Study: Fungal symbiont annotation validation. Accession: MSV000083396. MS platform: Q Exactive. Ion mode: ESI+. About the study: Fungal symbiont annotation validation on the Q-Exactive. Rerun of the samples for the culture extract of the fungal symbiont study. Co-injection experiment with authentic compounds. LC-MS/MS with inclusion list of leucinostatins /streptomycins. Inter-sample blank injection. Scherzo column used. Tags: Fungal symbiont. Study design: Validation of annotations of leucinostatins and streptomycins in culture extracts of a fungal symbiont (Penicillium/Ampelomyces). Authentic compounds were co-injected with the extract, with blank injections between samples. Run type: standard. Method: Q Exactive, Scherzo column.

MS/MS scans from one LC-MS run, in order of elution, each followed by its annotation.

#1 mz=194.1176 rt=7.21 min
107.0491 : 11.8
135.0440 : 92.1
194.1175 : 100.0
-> Ion formula C11H16NO2+; adduct and structure open.
Peak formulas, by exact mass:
m/z 194.1175 precursor
m/z 135.0440 C8H7O2+ (loss of C3H9N)
m/z 107.0491 C7H7O+ (loss of C4H9NO)

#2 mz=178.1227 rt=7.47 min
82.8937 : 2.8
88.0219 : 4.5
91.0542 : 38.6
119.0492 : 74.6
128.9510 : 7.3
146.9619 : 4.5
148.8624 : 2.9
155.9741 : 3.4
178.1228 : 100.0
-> Ion formula C11H16NO+; adduct and structure open.
Peak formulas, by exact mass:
m/z 178.1228 precursor
m/z 119.0492 C8H7O+ (loss of C3H9N)
m/z 91.0542 C7H7+ (loss of C4H9NO)

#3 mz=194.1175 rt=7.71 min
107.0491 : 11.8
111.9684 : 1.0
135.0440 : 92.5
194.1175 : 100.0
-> Ion formula C11H16NO2+; adduct and structure open.
Peak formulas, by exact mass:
m/z 194.1175 precursor
m/z 135.0440 C8H7O2+ (loss of C3H9N)
m/z 107.0491 C7H7O+ (loss of C4H9NO)

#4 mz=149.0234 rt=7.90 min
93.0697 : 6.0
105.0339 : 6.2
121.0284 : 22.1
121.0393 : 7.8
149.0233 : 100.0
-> Ion formula C8H5O3+; adduct and structure open.
Peak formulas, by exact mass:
m/z 149.0233 precursor
m/z 121.0284 C7H5O2+ (loss of CO)
m/z 105.0339 C7H5O+ (loss of CO2)

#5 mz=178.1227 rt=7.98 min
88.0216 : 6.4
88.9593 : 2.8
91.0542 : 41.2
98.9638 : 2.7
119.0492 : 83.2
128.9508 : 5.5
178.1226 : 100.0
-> Ion formula C11H16NO+; adduct and structure open.
Peak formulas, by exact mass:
m/z 178.1226 precursor
m/z 119.0492 C8H7O+ (loss of C3H9N)
m/z 91.0542 C7H7+ (loss of C4H9NO)

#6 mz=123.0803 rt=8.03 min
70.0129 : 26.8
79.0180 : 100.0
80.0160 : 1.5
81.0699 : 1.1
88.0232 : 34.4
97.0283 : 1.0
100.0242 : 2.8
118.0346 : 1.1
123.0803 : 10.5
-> Likely formula C8H10O ([M+H]+, ion C8H11O+).
Peak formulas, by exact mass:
m/z 123.0803 precursor
m/z 79.0180 C5H3O+ (loss of C3H8)

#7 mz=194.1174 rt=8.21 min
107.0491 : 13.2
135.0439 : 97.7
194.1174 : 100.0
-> Ion formula C11H16NO2+; adduct and structure open.
Peak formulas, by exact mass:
m/z 194.1174 precursor
m/z 135.0439 C8H7O2+ (loss of C3H9N)
m/z 107.0491 C7H7O+ (loss of C4H9NO)

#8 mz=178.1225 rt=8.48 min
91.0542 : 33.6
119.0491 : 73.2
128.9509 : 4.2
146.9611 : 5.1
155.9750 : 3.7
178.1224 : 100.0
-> Ion formula C11H16NO+; adduct and structure open.
Peak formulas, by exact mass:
m/z 178.1224 precursor
m/z 119.0491 C8H7O+ (loss of C3H9N)
m/z 91.0542 C7H7+ (loss of C4H9NO)

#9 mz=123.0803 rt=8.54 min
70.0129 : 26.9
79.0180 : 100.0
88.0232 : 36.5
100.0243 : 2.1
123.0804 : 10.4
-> Likely formula C8H10O ([M+H]+, ion C8H11O+).
Peak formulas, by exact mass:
m/z 123.0804 precursor
m/z 79.0180 C5H3O+ (loss of C3H8)
Possible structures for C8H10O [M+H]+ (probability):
4-Methylbenzyl alcohol, Cc1ccc(CO)cc1, p=28%
not listed, p=72%

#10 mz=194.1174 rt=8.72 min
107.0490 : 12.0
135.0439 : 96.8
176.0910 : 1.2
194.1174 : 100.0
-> Ion formula C11H16NO2+; adduct and structure open.
Peak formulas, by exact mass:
m/z 194.1174 precursor
m/z 135.0439 C8H7O2+ (loss of C3H9N)
m/z 107.0490 C7H7O+ (loss of C4H9NO)

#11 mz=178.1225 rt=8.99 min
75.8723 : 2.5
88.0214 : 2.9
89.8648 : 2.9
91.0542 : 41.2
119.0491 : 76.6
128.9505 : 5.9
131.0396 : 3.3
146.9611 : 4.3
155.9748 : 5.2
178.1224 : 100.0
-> Ion formula C11H16NO+; adduct and structure open.
Peak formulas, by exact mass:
m/z 178.1224 precursor
m/z 119.0491 C8H7O+ (loss of C3H9N)
m/z 91.0542 C7H7+ (loss of C4H9NO)

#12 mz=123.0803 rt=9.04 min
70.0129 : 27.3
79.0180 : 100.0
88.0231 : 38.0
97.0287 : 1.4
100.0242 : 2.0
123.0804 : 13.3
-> Likely formula C8H10O ([M+H]+, ion C8H11O+).
Peak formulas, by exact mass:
m/z 123.0804 precursor
m/z 79.0180 C5H3O+ (loss of C3H8)
Possible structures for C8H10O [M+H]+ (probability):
4-Methylbenzyl alcohol, Cc1ccc(CO)cc1, p=28%
not listed, p=72%

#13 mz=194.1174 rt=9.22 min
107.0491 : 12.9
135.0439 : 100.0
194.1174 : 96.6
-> Ion formula C11H16NO2+; adduct and structure open.
Peak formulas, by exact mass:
m/z 194.1174 precursor
m/z 135.0439 C8H7O2+ (loss of C3H9N)
m/z 107.0491 C7H7O+ (loss of C4H9NO)

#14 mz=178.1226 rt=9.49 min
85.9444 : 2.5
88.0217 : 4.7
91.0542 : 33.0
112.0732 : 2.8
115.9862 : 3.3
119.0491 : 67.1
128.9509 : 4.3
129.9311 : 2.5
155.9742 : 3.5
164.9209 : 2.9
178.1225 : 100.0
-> Ion formula C11H16NO+; adduct and structure open.
Peak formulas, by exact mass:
m/z 178.1225 precursor
m/z 119.0491 C8H7O+ (loss of C3H9N)
m/z 91.0542 C7H7+ (loss of C4H9NO)

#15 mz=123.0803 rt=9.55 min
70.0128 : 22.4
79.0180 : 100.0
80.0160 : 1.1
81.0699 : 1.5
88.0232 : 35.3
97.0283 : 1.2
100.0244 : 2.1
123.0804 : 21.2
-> Likely formula C8H10O ([M+H]+, ion C8H11O+).
Peak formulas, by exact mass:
m/z 123.0804 precursor
m/z 79.0180 C5H3O+ (loss of C3H8)

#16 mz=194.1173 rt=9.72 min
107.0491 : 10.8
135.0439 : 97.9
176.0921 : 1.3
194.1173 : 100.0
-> Ion formula C11H16NO2+; adduct and structure open.
Peak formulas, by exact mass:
m/z 194.1173 precursor
m/z 135.0439 C8H7O2+ (loss of C3H9N)
m/z 107.0491 C7H7O+ (loss of C4H9NO)

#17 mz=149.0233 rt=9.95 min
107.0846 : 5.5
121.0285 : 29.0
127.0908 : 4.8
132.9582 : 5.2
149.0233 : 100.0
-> Ion formula C8H5O3+; adduct and structure open.
Peak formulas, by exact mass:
m/z 149.0233 precursor
m/z 121.0285 C7H5O2+ (loss of CO)

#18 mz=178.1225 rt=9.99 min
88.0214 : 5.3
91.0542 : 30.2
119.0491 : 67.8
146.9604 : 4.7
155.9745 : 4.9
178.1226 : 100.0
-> Ion formula C11H16NO+; adduct and structure open.
Peak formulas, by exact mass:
m/z 178.1226 precursor
m/z 119.0491 C8H7O+ (loss of C3H9N)
m/z 91.0542 C7H7+ (loss of C4H9NO)
Possible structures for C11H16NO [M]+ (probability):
trimethyl(phenacyl)azanium, C[N+](C)(C)CC(=O)c1ccccc1, p=15%
(2-formylphenyl)methyl-trimethylazanium, C[N+](C)(C)Cc1ccccc1C=O, p=5%
not listed, p=80%

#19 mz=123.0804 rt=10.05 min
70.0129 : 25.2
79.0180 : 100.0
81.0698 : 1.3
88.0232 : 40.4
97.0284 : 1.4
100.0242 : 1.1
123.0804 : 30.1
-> Likely formula C8H10O ([M+H]+, ion C8H11O+).
Peak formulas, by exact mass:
m/z 123.0804 precursor
m/z 79.0180 C5H3O+ (loss of C3H8)

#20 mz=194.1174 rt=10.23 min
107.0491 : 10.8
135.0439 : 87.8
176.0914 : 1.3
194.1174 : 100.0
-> Ion formula C11H16NO2+; adduct and structure open.
Peak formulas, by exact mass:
m/z 194.1174 precursor
m/z 135.0439 C8H7O2+ (loss of C3H9N)
m/z 107.0491 C7H7O+ (loss of C4H9NO)

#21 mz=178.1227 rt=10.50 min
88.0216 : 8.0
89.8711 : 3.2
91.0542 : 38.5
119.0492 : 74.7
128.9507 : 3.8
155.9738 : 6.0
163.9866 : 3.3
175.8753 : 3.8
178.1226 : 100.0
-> Ion formula C11H16NO+; adduct and structure open.
Peak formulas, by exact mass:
m/z 178.1226 precursor
m/z 119.0492 C8H7O+ (loss of C3H9N)
m/z 91.0542 C7H7+ (loss of C4H9NO)

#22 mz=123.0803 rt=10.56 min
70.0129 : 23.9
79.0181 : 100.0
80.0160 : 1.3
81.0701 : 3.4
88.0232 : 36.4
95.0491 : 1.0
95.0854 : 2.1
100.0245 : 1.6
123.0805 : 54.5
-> Likely formula C8H10O ([M+H]+, ion C8H11O+).
Peak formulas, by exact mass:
m/z 123.0805 precursor
m/z 79.0181 C5H3O+ (loss of C3H8)

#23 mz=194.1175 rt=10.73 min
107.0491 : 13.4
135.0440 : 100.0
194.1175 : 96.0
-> Ion formula C11H16NO2+; adduct and structure open.
Peak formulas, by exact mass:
m/z 194.1175 precursor
m/z 135.0440 C8H7O2+ (loss of C3H9N)
m/z 107.0491 C7H7O+ (loss of C4H9NO)

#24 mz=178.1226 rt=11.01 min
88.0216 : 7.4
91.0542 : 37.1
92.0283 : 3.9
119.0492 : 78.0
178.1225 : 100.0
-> Ion formula C11H16NO+; adduct and structure open.
Peak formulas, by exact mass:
m/z 178.1225 precursor
m/z 119.0492 C8H7O+ (loss of C3H9N)
m/z 91.0542 C7H7+ (loss of C4H9NO)
Possible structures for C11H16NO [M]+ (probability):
trimethyl(phenacyl)azanium, C[N+](C)(C)CC(=O)c1ccccc1, p=15%
(2-formylphenyl)methyl-trimethylazanium, C[N+](C)(C)Cc1ccccc1C=O, p=5%
not listed, p=80%

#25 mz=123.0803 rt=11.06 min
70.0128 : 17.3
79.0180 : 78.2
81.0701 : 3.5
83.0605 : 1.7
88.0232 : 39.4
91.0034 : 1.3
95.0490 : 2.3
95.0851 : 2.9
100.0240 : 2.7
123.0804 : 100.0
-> Likely formula C8H10O ([M+H]+, ion C8H11O+).
Peak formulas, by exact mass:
m/z 123.0804 precursor
m/z 81.0701 C6H9+ (loss of C2H2O)
m/z 79.0180 C5H3O+ (loss of C3H8)

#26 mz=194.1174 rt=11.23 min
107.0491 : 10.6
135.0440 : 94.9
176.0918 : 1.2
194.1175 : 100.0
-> Ion formula C11H16NO2+; adduct and structure open.
Peak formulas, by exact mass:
m/z 194.1175 precursor
m/z 135.0440 C8H7O2+ (loss of C3H9N)
m/z 107.0491 C7H7O+ (loss of C4H9NO)

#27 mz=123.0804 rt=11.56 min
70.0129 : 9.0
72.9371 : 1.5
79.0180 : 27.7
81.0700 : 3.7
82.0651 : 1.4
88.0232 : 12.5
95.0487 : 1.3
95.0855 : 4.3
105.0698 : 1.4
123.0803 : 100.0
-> Likely formula C8H10O ([M+H]+, ion C8H11O+).
Peak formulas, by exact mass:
m/z 123.0803 precursor
m/z 105.0698 C8H9+ (loss of H2O)
m/z 95.0855 C7H11+ (loss of CO)
m/z 95.0487 C6H7O+ (loss of C2H4)
m/z 81.0700 C6H9+ (loss of C2H2O)
m/z 79.0180 C5H3O+ (loss of C3H8)

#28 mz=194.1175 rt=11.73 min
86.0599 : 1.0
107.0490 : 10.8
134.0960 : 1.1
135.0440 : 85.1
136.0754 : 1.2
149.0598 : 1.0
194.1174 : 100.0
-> Ion formula C11H16NO2+; adduct and structure open.
Peak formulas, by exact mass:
m/z 194.1174 precursor
m/z 135.0440 C8H7O2+ (loss of C3H9N)
m/z 107.0490 C7H7O+ (loss of C4H9NO)

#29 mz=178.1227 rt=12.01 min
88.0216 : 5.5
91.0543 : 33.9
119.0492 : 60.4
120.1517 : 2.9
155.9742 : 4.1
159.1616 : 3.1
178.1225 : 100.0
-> Ion formula C11H16NO+; adduct and structure open.
Peak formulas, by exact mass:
m/z 178.1225 precursor
m/z 119.0492 C8H7O+ (loss of C3H9N)
m/z 91.0543 C7H7+ (loss of C4H9NO)
